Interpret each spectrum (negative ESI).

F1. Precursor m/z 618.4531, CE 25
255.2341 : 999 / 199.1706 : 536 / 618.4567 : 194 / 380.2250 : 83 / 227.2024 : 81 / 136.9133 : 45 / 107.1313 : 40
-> C33H65NO7P-; most likely C33H66NO7P as [M-H]-. No structure assigned. Likely class: Glycerophospholipids. Retention 536 s.

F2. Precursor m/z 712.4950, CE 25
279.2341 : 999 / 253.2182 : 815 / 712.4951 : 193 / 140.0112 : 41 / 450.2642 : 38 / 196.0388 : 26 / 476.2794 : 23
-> PE 16:1_18:2, C39H72NO8P, [M-H]-; phosphatidylethanolamine by its class-specific fragments. Retention 535 s.

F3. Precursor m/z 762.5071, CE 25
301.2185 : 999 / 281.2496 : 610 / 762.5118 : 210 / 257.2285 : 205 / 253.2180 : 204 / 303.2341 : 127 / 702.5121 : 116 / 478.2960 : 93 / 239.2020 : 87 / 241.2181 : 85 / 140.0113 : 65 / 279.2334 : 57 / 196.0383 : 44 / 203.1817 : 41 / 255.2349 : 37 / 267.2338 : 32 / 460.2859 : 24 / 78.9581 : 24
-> Fragment formulas: 301.2185 C20H29O2-, 281.2496 C18H33O2-. The ion is C43H73NO8P-. Retention 542 s.

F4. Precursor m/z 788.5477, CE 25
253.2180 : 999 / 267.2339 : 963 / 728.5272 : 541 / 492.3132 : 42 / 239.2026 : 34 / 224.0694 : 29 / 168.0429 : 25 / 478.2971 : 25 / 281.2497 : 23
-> Assigned ions: 728.5272 C40H75NO8P-, 267.2339 C17H31O2-, 253.2180 C16H29O2-. phosphatidylcholine; PC 16:1_17:1; C41H78NO8P; [M+HCOO]-. Retention 535 s.

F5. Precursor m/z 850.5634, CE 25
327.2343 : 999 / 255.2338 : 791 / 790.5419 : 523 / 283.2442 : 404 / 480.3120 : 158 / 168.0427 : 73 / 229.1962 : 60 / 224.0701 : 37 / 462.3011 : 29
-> PC 16:0_22:6, C46H80NO8P, [M+HCOO]-; phosphatidylcholine by its class-specific fragments. Retention 544 s.

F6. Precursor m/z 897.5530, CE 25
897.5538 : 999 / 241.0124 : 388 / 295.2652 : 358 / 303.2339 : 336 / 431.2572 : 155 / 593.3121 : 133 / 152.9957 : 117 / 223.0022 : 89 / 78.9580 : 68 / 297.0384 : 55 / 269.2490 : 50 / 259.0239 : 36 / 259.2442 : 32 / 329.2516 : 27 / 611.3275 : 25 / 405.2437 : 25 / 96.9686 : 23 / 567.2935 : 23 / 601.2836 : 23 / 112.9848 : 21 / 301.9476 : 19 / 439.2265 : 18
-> Lipid: PI 19:1_20:4 (C48H83O13P, [M-H]-). Retention 530 s.

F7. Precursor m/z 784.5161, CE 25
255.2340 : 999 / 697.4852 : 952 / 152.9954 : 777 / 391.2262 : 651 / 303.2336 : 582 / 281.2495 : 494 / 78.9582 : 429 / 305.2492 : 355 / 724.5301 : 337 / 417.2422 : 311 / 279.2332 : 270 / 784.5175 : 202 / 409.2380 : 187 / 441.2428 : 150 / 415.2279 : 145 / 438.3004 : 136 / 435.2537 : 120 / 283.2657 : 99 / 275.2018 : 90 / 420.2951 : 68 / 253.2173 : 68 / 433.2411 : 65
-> Peaks explained: 697.4852 C39H70O8P-, 255.2340 C16H31O2-. phosphatidylserine; PS 36:3; C42H76NO10P; [M-H]-. Only the total of carbons and double bonds is known. Retention 535 s.

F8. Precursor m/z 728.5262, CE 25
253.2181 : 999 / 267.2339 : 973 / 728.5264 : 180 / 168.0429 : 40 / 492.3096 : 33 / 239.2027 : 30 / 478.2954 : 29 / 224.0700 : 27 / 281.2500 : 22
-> The ion is C40H75NO8P-. Retention 532 s.

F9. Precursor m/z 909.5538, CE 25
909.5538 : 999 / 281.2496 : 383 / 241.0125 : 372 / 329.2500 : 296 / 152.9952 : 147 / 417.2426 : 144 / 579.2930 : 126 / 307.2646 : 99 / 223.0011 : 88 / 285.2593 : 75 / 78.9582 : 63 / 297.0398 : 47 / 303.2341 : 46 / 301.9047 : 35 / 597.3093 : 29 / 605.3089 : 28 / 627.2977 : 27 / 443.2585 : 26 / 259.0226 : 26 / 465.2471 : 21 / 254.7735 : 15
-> PI 18:1_22:5, C49H83O13P, [M-H]-; phosphatidylinositol by its class-specific fragments. Double-bond positions are not determined. Retention 525 s.

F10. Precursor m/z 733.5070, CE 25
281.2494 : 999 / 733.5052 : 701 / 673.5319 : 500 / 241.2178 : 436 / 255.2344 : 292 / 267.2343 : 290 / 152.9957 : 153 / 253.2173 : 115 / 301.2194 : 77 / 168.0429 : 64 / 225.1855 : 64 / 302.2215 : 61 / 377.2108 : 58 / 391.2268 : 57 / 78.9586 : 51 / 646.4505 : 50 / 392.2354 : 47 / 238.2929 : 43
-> Peaks explained: 281.2494 C18H33O2-, 267.2343 C17H31O2-, 255.2344 C16H31O2-, 241.2178 C15H29O2-. Fragments are those of a phosphatidylglycerol (or its isomer BMP). Mass fits PG 33:1, C39H75O10P, as [M-H]-. Retention 538 s.

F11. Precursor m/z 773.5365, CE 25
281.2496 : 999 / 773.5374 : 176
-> C42H78O10P-; most likely C42H79O10P as [M-H]-. No structure assigned. Retention 534 s.

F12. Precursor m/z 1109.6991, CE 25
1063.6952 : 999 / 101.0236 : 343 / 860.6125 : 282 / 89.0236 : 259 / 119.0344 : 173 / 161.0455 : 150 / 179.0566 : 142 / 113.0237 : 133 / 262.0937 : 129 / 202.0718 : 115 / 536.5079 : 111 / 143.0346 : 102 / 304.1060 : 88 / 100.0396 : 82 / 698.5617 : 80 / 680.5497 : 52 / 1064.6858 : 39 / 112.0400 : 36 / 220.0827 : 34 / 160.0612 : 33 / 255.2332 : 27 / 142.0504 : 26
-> The ion is C55H101N2O20-. Retention 529 s.

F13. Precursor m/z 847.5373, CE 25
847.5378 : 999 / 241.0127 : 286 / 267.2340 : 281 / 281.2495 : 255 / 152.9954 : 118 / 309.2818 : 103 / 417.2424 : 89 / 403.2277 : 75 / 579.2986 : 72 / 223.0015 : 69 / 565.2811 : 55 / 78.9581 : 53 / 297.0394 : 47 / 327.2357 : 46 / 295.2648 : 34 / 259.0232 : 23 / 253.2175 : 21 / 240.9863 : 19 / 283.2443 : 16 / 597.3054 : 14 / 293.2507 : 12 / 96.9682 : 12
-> Level 3: PI 17:1_18:1 | C44H81O13P | [M-H]-. Retention 531 s.

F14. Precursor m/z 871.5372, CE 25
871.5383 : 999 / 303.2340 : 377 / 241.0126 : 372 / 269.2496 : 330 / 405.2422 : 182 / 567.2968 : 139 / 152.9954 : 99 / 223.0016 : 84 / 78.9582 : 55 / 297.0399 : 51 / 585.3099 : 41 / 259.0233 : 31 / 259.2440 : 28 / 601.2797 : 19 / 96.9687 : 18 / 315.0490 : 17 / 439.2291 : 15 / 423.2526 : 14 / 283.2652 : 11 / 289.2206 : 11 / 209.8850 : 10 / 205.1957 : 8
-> Main product ions: 405.2422 C20H38O6P-, 303.2340 C20H31O2-, 269.2496 C17H33O2-, 241.0126 C6H10O8P-. Fragments are those of a phosphatidylinositol. Mass fits PI 17:0_20:4, C46H81O13P, as [M-H]-. Retention 530 s.

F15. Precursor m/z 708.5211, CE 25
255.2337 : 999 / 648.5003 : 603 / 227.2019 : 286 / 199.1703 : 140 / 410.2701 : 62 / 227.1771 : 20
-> Peaks explained: 648.5003 C35H71NO7P-, 255.2337 C16H31O2-. The ion is C37H75NO9P-. Retention 525 s.

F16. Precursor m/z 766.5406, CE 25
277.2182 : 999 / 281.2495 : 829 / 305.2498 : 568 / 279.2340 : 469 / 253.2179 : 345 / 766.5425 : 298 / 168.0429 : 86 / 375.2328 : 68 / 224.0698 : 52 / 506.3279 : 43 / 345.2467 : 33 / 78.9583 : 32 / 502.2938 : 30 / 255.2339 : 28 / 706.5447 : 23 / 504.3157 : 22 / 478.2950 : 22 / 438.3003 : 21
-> The ion is C43H77NO8P-. Likely class: Glycerophospholipids. Retention 535 s.

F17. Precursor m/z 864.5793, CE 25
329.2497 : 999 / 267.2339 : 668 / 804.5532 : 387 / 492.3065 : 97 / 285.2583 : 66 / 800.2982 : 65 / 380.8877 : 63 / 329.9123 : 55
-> Fragments are those of a phosphatidylcholine. Mass fits PC 17:1_22:5, C47H82NO8P, as [M+HCOO]-. Chain lengths come from the fragments; sn-positions and double-bond positions are open. Retention 539 s.

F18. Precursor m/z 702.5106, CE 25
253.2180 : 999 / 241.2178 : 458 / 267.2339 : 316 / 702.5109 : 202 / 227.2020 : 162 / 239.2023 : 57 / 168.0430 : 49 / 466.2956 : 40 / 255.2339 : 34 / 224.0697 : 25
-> Assigned ions: 253.2180 C16H29O2-, 241.2178 C15H29O2-. The ion is C38H73NO8P-. Likely class: Glycerophospholipids. Retention 527 s.

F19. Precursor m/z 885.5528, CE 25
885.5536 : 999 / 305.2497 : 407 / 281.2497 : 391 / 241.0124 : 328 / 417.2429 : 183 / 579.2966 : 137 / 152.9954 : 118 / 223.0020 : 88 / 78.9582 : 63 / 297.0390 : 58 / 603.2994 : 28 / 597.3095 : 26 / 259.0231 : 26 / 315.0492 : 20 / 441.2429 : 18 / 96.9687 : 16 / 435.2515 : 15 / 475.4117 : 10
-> Assigned ions: 579.2966 C27H48O11P-, 417.2429 C21H38O6P-, 305.2497 C20H33O2-, 281.2497 C18H33O2-, 241.0124 C6H10O8P-, 152.9954 C3H6O5P-. Head-group and chain ions give phosphatidylinositol: PI 18:1_20:3, C47H83O13P, [M-H]-. Retention 530 s.

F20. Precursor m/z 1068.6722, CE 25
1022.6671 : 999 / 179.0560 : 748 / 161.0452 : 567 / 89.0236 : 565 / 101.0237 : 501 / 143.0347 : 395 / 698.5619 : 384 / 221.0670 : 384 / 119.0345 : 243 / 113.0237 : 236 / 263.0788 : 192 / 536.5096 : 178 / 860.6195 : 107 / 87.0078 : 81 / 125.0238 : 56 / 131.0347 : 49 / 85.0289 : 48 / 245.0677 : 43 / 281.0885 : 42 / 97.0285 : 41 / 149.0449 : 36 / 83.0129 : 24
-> The ion is C53H98NO20-. Retention 538 s.

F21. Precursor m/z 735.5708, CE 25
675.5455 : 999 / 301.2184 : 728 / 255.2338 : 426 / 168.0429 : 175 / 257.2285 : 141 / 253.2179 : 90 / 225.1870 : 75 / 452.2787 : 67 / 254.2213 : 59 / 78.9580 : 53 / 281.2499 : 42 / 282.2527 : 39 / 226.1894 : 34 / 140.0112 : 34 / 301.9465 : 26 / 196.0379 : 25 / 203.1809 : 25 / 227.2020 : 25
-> Assigned ions: 675.5455 C37H76N2O6P-, 301.2184 C20H29O2-. [M+HCOO]- of SM 33:0;O2, C38H79N2O6P (rule-based lipid annotation). Retention 539 s.

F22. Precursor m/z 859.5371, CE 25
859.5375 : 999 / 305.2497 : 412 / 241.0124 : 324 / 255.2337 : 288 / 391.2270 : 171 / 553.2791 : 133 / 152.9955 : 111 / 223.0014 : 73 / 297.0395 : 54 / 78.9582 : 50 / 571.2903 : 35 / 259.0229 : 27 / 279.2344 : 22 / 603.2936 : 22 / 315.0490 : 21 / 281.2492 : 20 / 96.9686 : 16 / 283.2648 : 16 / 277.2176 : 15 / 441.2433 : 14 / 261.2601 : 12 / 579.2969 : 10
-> Fragment formulas: 391.2270 C19H36O6P-, 305.2497 C20H33O2-, 255.2337 C16H31O2-, 241.0124 C6H10O8P-. [M-H]- of PI 16:0_20:3, C45H81O13P (rule-based lipid annotation). Chain lengths come from the fragments; sn-positions and double-bond positions are open. Retention 541 s.

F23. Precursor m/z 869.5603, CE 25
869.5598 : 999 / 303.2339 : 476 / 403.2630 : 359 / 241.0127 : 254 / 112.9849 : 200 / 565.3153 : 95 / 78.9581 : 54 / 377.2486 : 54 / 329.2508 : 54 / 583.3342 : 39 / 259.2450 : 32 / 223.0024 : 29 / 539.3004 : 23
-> The ion is C47H82O12P-. Retention 532 s.

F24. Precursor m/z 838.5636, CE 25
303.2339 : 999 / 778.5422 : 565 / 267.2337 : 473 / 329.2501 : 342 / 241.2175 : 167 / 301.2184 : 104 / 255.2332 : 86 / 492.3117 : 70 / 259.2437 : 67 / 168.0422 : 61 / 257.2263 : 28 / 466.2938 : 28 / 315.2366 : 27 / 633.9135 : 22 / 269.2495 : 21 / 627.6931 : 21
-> phosphatidylcholine; PC 37:5; C45H80NO8P; [M+HCOO]-. Retention 536 s.

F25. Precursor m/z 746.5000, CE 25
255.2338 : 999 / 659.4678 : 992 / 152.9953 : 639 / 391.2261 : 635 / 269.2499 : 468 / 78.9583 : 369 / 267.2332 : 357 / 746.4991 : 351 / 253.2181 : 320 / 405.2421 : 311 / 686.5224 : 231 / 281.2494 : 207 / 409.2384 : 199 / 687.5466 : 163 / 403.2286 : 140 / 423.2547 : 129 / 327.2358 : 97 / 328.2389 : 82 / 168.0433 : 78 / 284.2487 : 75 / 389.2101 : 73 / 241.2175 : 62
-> Main product ions: 659.4678 C36H68O8P-, 255.2338 C16H31O2-. Lipid: PS 33:1 (C39H74NO10P, [M-H]-). Retention 541 s.

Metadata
Source: Homo sapiens
Instrument: ABI Sciex 6600 TripleTOF
Study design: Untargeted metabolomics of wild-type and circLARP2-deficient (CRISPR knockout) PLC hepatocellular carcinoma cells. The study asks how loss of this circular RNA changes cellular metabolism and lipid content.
Material: Cultured cells
Strain: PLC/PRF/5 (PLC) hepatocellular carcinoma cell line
Genotype: wild type
Sample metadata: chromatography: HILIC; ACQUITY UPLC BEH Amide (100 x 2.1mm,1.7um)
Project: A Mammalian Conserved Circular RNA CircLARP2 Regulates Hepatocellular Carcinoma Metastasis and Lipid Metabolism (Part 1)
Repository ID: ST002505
